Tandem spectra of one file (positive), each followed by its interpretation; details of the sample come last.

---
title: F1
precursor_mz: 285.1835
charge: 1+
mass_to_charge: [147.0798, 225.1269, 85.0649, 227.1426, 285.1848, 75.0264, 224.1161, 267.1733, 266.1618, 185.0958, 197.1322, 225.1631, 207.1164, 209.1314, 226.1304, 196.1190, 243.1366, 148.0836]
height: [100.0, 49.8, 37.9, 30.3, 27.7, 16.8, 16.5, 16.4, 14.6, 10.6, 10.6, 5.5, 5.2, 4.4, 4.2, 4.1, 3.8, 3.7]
annotation: ["C10H11O+", "C16H17O+ (loss of C3H8O)", "C5H9O+", "C16H19O+ (loss of C3H6O)", "C19H25O2+ (precursor)", null, null, "C19H23O+ (loss of H2O)", null, "C13H13O+", "C15H17+ (loss of C4H8O2)", "C17H21+ (loss of C2H4O2)", "C16H15+ (loss of C3H10O2)", "C16H17+ (loss of C3H8O2)", null, null, null, null]
Assignment: Composition C19H25O2+; not identified further. (p = 1.00). RT 583 s.

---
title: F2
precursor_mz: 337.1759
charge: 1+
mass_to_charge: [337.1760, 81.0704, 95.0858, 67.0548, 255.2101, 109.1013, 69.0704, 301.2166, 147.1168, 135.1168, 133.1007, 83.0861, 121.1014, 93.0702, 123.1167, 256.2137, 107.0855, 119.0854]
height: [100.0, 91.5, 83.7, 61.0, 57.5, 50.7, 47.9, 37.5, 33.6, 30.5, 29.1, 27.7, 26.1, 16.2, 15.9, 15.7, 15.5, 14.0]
annotation: ["C20H26NaO3+ (precursor)", "C6H9+", "C7H11+", "C5H7+", null, "C8H13+", "C5H9+", null, "C11H15+", "C10H15+", "C10H13+", "C6H11+", "C9H13+", "C7H9+", "C9H15+", null, "C8H11+", "C9H11+"]
Assignment: Composition C20H26NaO3+; not identified further. Another ion of the same compound would help confirm this. (p = 0.94). RT 587 s.

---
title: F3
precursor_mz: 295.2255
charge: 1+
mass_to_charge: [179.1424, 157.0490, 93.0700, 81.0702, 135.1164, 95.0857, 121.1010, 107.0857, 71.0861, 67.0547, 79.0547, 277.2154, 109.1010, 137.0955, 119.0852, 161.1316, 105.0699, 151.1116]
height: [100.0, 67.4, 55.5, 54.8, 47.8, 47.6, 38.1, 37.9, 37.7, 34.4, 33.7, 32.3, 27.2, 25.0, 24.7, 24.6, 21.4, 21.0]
annotation: ["C12H19O+", null, "C7H9+", "C6H9+", "C10H15+", "C7H11+", "C9H13+", "C8H11+", "C5H11+", "C5H7+", "C6H7+", "C18H29O2+ (loss of H2O)", "C8H13+", "C9H13O+", "C9H11+", "C12H17+", "C8H9+", "C10H15O+"]
Assignment: Ion C18H31O3+, likely [M+H]+ of C18H30O3; structure open. (p = 0.83). RT 594 s.

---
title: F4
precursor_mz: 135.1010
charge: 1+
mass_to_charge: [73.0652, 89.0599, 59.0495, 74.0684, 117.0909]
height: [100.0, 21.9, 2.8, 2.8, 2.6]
annotation: ["C4H9O+ (loss of C2H6O2)", "C4H9O2+ (loss of C2H6O)", null, null, null]
Assignment: Composition C6H15O3+; not identified further. Class: Organooxygen compounds. (p = 1.00). RT 607 s.

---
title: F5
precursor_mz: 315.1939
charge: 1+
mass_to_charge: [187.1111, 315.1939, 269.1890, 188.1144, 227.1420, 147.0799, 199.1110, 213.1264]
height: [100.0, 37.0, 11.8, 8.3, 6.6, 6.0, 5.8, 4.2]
annotation: ["C13H15O+", "C20H27O3+ (precursor)", "C19H25O+ (loss of CH2O2)", null, "C16H19O+ (loss of C4H8O2)", "C10H11O+", "C14H15O+", "C15H17O+"]
Assignment: Level 2: 1,4a-dimethyl-9-oxo-7-propan-2-yl-3,4,10,10a-tetrahydro-2H-phenanthrene-1-carboxylic acid | C20H26O3 | [M+H]+ | C1CCC(C)(C(=O)O)C2CC(=O)c3cc(C(C)C)ccc3C12C. RT 583 s.

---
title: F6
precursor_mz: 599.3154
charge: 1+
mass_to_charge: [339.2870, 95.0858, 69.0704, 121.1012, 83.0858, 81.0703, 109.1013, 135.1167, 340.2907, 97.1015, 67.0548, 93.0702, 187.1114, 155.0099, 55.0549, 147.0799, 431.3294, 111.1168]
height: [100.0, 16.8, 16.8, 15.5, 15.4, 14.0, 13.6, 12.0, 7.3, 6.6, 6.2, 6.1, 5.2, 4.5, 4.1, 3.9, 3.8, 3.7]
annotation: ["C21H39O3+", "C7H11+", "C5H9+", "C9H13+", "C6H11+", "C6H9+", "C8H13+", "C10H15+", null, "C7H13+", "C5H7+", "C7H9+", "C13H15O+", "C3H8O5P+", "C4H7+", null, null, null]
Assignment: Lipid LPI 18:1 (C27H51O12P, [M+H]+); chains and positions are not fixed. (p = 0.92). RT 579 s.

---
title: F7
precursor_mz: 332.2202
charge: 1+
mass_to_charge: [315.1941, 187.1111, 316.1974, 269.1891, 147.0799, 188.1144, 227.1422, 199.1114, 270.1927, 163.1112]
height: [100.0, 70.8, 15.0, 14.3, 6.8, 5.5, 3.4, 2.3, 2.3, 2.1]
annotation: ["C20H27O3+ (loss of NH3)", "C13H15O+", null, "C19H25O+ (loss of CH5NO2)", "C10H11O+", null, null, null, null, null]
Assignment: Composition C20H30NO3+; not identified further. (p = 0.98). RT 584 s.

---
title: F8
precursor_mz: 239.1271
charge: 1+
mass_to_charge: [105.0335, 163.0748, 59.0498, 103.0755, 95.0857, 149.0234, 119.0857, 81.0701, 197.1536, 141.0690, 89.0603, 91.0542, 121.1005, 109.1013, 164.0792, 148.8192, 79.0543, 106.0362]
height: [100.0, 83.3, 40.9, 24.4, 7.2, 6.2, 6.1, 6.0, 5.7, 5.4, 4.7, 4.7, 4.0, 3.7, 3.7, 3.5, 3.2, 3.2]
annotation: ["C7H5O+", "C10H11O2+ (loss of C3H8O2)", "C3H7O+", "C5H11O2+", "C7H11+", null, "C9H11+", "C6H9+", null, "C11H9+ (loss of C2H10O4)", "C4H9O2+", "C7H7+", null, null, null, null, null, null]
Assignment: Ion C13H19O4+, likely [M+H]+ of C13H18O4; structure open. (p = 0.98). RT 589 s.
Possible structures for C13H18O4 [M+H]+ (probability): 2-[2-(2-methoxyethoxy)ethoxy]-1-phenylethanone, COCCOCCOCC(=O)c1ccccc1 (0.14); 1-(2-hydroxypropoxy)propan-2-yl benzoate, CC(O)COCC(C)OC(=O)c1ccccc1 (0.09); none of these (0.77)

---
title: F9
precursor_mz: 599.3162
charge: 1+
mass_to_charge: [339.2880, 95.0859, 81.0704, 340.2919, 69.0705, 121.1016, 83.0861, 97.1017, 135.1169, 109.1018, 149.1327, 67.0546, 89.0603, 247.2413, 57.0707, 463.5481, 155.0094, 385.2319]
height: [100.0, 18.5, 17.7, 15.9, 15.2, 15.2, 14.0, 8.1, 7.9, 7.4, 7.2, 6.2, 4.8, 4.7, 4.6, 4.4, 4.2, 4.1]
annotation: ["C21H39O3+", "C7H11+", "C6H9+", null, "C5H9+", "C9H13+", "C6H11+", "C7H13+", "C10H15+", "C8H13+", "C11H17+", "C5H7+", "C4H9O2+", "C18H31+", "C4H9+", null, "C3H8O5P+", null]
Assignment: Lipid LPI 18:1 (C27H51O12P, [M+H]+); chains and positions are not fixed. (p = 0.92). RT 604 s.

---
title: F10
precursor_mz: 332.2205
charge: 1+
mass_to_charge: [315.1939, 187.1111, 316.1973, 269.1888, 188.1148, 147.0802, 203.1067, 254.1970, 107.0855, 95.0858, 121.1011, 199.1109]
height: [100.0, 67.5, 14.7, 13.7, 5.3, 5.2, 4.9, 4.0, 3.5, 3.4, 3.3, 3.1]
annotation: ["C20H27O3+ (loss of NH3)", "C13H15O+", null, "C19H25O+ (loss of CH5NO2)", null, "C10H11O+", "C13H15O2+", null, null, null, null, null]
Assignment: Composition C20H30NO3+; not identified further. (p = 0.98). RT 595 s.

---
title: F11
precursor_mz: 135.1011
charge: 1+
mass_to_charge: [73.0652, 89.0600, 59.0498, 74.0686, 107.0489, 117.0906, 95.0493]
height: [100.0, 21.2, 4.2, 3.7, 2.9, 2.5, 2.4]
annotation: ["C4H9O+ (loss of C2H6O2)", "C4H9O2+ (loss of C2H6O)", "C3H7O+ (loss of C3H8O2)", null, null, null, null]
Assignment: Composition C6H15O3+; not identified further. (p = 1.00). RT 576 s.

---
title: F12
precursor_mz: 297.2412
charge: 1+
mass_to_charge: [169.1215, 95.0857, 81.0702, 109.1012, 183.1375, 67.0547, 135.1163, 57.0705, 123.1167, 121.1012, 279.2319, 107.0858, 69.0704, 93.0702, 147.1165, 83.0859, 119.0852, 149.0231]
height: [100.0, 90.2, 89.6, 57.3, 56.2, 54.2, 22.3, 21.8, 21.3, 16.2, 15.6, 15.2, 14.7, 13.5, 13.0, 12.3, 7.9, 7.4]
annotation: ["C10H17O2+", "C7H11+", "C6H9+", "C8H13+", "C11H19O2+", "C5H7+", "C10H15+", "C4H9+", "C9H15+", "C9H13+", "C18H31O2+ (loss of H2O)", "C8H11+", "C5H9+", "C7H9+", "C11H15+", "C6H11+", "C9H11+", null]
Assignment: Composition C18H33O3+; not identified further. (p = 1.00). RT 612 s.

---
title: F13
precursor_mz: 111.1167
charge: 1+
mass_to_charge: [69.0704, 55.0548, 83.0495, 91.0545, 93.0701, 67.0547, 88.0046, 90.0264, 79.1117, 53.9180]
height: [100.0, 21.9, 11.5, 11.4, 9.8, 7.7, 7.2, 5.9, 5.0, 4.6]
annotation: ["C5H9+ (loss of C3H6)", "C4H7+ (loss of C4H8)", null, null, null, "C5H7+ (loss of C3H8)", null, null, null, null]
Assignment: Composition C8H15+; not identified further. (p = 1.00). RT 579 s.

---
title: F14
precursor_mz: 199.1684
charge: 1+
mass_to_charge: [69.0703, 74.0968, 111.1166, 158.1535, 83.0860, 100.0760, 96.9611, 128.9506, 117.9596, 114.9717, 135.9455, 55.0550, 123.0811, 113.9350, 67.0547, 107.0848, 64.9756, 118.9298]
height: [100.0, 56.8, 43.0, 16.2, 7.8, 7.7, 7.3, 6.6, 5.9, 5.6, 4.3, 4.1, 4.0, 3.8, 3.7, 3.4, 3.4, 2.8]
annotation: ["C5H9+", null, "C8H15+ (loss of C4H8O2)", null, "C6H11+", null, null, null, null, null, null, "C4H7+", null, null, null, null, null, null]
Assignment: Ion C12H23O2+, likely [M+H]+ of C12H22O2; structure open. (p = 0.95). RT 605 s.

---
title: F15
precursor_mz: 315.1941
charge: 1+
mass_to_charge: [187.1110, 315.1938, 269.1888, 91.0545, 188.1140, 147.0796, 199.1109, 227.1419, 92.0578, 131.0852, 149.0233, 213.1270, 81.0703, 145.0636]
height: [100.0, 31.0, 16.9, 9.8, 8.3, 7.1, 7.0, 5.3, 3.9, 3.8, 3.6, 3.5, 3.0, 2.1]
annotation: ["C13H15O+", "C20H27O3+ (precursor)", "C19H25O+ (loss of CH2O2)", null, null, "C10H11O+", "C14H15O+", "C16H19O+ (loss of C4H8O2)", null, "C10H11+", null, "C15H17O+", null, "C10H9O+"]
Assignment: Level 2: 1,4a-dimethyl-9-oxo-7-propan-2-yl-3,4,10,10a-tetrahydro-2H-phenanthrene-1-carboxylic acid | C20H26O3 | [M+H]+ | C1(C)(C(=O)O)CCCC2(C)c3ccc(C(C)C)cc3C(=O)CC12. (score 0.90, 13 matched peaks). RT 604 s.

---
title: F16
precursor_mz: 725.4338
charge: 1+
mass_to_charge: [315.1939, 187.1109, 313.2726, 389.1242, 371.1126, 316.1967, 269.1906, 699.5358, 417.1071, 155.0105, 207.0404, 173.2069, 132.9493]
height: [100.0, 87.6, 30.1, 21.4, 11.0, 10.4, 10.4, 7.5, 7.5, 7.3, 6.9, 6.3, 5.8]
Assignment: Unassigned. RT 581 s.

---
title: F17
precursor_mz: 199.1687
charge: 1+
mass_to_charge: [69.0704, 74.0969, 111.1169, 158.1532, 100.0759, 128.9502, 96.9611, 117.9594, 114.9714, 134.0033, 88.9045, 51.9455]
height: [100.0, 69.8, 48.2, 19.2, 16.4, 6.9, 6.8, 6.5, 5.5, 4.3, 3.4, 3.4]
annotation: ["C5H9+", null, "C8H15+ (loss of C4H8O2)", null, null, null, null, null, null, null, null, null]
Assignment: Ion C12H23O2+, likely [M+H]+ of C12H22O2; structure open. (p = 0.96). RT 616 s.

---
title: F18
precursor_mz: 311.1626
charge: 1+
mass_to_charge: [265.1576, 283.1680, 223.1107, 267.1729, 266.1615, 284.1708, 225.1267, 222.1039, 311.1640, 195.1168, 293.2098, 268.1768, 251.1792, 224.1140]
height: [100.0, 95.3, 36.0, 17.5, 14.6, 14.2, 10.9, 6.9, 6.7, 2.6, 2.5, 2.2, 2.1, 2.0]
annotation: ["C19H21O+ (loss of CH2O2)", "C19H23O2+ (loss of CO)", "C16H15O+ (loss of C4H8O2)", "C19H23O+ (loss of CO2)", null, null, "C16H17O+ (loss of C4H6O2)", null, "C20H23O3+ (precursor)", null, null, null, null, null]
Assignment: Composition C20H23O3+; not identified further. (p = 0.97). RT 591 s.

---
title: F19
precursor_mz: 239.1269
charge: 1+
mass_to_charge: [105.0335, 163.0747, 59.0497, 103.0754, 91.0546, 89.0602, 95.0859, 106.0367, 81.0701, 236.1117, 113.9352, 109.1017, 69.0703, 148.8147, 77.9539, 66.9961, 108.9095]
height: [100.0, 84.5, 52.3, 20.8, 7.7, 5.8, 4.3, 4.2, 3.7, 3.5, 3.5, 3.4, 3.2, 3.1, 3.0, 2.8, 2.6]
annotation: ["C7H5O+", "C10H11O2+ (loss of C3H8O2)", "C3H7O+", "C5H11O2+", "C7H7+", "C4H9O2+", "C7H11+", null, null, null, null, null, null, null, null, null, null]
Assignment: Ion C13H19O4+, likely [M+H]+ of C13H18O4; structure open. (p = 0.98). RT 600 s.
Possible structures for C13H18O4 [M+H]+ (probability): 2-[2-(2-methoxyethoxy)ethoxy]-1-phenylethanone, COCCOCCOCC(=O)c1ccccc1 (0.14); 1-(2-hydroxypropoxy)propan-2-yl benzoate, CC(O)COCC(C)OC(=O)c1ccccc1 (0.09); none of these (0.77)

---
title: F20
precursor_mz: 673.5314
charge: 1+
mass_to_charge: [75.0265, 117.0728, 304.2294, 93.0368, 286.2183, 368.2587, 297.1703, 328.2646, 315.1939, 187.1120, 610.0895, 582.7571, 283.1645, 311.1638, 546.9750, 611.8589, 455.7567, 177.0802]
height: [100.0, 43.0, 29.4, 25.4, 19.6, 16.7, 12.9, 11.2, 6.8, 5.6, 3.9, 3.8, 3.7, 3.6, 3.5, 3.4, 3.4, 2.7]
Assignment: No annotation. RT 595 s.

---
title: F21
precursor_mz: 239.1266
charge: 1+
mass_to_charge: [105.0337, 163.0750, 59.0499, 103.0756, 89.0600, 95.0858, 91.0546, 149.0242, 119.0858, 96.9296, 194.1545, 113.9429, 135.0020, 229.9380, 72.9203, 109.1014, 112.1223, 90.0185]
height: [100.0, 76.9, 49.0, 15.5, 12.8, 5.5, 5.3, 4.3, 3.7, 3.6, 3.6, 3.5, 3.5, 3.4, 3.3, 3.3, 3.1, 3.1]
annotation: ["C7H5O+", "C10H11O2+ (loss of C3H8O2)", "C3H7O+", "C5H11O2+", "C4H9O2+", "C7H11+", "C7H7+", null, null, null, null, null, null, null, null, null, null, null]
Assignment: Ion C13H19O4+, likely [M+H]+ of C13H18O4; structure open. (p = 0.98). RT 612 s.
Possible structures for C13H18O4 [M+H]+ (probability): 2-[2-(2-methoxyethoxy)ethoxy]-1-phenylethanone, COCCOCCOCC(=O)c1ccccc1 (0.14); 1-(2-hydroxypropoxy)propan-2-yl benzoate, CC(O)COCC(C)OC(=O)c1ccccc1 (0.09); none of these (0.77)

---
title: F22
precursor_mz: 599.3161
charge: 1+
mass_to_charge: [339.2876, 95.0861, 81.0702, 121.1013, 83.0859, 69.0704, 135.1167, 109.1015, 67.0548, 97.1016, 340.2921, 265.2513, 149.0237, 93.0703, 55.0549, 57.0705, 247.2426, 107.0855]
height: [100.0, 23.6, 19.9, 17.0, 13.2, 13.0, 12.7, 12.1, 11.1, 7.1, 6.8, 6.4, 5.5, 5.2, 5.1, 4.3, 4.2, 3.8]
annotation: ["C21H39O3+", "C7H11+", "C6H9+", "C9H13+", "C6H11+", "C5H9+", "C10H15+", "C8H13+", "C5H7+", "C7H13+", null, "C18H33O+", "C8H5O3+", "C7H9+", "C4H7+", "C4H9+", "C18H31+", null]
Assignment: Lipid LPI 18:1 (C27H51O12P, [M+H]+); chains and positions are not fixed. (p = 0.94). RT 590 s.

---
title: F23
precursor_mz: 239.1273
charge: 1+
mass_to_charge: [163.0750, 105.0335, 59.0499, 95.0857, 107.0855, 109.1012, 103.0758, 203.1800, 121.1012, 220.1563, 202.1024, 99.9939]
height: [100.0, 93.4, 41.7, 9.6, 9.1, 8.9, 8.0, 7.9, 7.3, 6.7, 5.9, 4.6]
annotation: ["C10H11O2+ (loss of C3H8O2)", "C7H5O+", "C3H7O+", "C7H11+", "C8H11+", "C8H13+", "C5H11O2+", null, "C9H13+", null, null, null]
Assignment: Ion C13H19O4+, likely [M+H]+ of C13H18O4; structure open. (p = 0.96). RT 579 s.
Possible structures for C13H18O4 [M+H]+ (probability): 2-[2-(2-methoxyethoxy)ethoxy]-1-phenylethanone, COCCOCCOCC(=O)c1ccccc1 (0.14); 1-(2-hydroxypropoxy)propan-2-yl benzoate, CC(O)COCC(C)OC(=O)c1ccccc1 (0.09); none of these (0.77)

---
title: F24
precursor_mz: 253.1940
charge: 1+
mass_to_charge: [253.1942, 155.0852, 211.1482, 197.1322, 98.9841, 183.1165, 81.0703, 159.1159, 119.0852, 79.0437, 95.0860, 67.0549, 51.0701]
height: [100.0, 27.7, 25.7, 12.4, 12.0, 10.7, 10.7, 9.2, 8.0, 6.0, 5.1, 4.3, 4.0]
annotation: ["C19H25+ (precursor)", "C12H11+ (loss of C7H14)", "C16H19+ (loss of C3H6)", "C15H17+ (loss of C4H8)", null, "C14H15+ (loss of C5H10)", "C6H9+", "C12H15+ (loss of C7H10)", "C9H11+", null, "C7H11+", "C5H7+", null]
Assignment: Composition C19H25+; not identified further. May be an in-source fragment. (p = 0.98). RT 584 s.

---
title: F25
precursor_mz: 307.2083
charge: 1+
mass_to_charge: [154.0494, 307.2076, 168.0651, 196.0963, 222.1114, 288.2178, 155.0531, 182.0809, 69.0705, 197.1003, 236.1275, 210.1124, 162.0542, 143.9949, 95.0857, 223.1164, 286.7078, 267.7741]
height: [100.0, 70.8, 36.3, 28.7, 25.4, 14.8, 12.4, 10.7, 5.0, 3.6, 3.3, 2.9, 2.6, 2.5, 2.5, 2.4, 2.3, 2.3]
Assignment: Unassigned. RT 605 s.

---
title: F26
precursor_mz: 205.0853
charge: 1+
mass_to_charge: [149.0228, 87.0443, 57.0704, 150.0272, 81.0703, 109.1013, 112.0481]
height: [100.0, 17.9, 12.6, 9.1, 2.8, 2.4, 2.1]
annotation: ["C8H5O3+ (loss of C4H8)", "C4H7O2+", "C4H9+", null, null, null, null]
Assignment: Composition C12H13O3+; not identified further. (p = 1.00). RT 590 s.

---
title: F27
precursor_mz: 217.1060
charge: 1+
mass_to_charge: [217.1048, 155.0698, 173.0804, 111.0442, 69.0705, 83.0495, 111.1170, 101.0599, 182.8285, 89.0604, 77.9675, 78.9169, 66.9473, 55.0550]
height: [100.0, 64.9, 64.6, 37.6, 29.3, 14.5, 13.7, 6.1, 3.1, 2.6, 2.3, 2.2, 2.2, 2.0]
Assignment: No annotation. RT 593 s.

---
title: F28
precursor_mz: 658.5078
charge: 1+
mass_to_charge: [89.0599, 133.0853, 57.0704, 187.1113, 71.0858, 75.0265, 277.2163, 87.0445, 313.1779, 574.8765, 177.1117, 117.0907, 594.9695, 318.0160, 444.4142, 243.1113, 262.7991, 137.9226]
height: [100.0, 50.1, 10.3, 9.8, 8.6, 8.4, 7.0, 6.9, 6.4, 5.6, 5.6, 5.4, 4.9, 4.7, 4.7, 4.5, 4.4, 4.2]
annotation: ["C4H9O2+", "C6H13O3+", "C4H9+", "C13H15O+", "C5H11+", null, "C18H29O2+", "C4H7O2+", "C20H25O3+", null, "C8H17O4+", "C6H13O2+", null, null, null, null, null, null]
Assignment: Ion C33H72NO11+, likely [M+NH4]+ of C33H68O11; structure open. Class: Organooxygen compounds. (p = 0.95). RT 608 s.
Possible structures for C33H68O11 [M+NH4]+ (probability): C13-Alcohol-10-ethoxylate, CCCCCCCCCCCCCOCCOCCOCCOCCOCCOCCOCCOCCOCCOCCO (0.52); CC(C)CCCCCCCCCCOCCOCCOCCOCCOCCOCCOCCOCCOCCOCCO (0.05); none of these (0.43)

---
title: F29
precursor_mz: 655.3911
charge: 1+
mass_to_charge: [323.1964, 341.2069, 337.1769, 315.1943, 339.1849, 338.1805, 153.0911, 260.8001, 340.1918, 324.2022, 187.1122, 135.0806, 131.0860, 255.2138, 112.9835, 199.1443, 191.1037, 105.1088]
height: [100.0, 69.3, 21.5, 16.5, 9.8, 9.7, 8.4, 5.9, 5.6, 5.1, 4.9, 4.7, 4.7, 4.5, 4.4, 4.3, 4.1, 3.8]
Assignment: Unknown. RT 581 s.

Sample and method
The study covers: Bacteria, Fungi
Acquired on: Q Exactive Plus
Setting: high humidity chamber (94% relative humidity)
Material: building material coupon swab
Project: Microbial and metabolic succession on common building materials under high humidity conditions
